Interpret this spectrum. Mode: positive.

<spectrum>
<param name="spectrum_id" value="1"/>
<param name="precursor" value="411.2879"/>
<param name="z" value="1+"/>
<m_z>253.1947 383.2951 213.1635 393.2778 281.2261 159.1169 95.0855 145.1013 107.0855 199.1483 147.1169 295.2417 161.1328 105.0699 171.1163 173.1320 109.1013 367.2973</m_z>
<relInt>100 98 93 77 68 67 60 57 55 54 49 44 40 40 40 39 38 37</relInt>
<assignment>"C19H25+" "" "C16H21+" "C27H37O2+ (loss of H2O)" "C21H29+" "C12H15+" "" "C11H13+" "C8H11+" "C15H19+" "C11H15+" "" "C12H17+" "C8H9+" "C13H15+" "C13H17+" "C8H13+" ""</assignment>
</spectrum>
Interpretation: Level 3: related to the [M+H-2H2O]+ ion of Anhydroscymnol, CC(CCC1OCC1CO)C1CCC2C3C(O)CC4CC(O)CCC4(C)C3CC(O)C12C, with -H4 (-4.0313 Da). (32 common, 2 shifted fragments) Ion formula C27H39O3+. The link is tentative. Elutes at 6.1 min.

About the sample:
Organism or sample type: Canis lupus
MS platform: Q Exactive
Material: feces
Extract: 50% methanol
Method: LC-MS/MS, Q Exactive, DDA
Dataset: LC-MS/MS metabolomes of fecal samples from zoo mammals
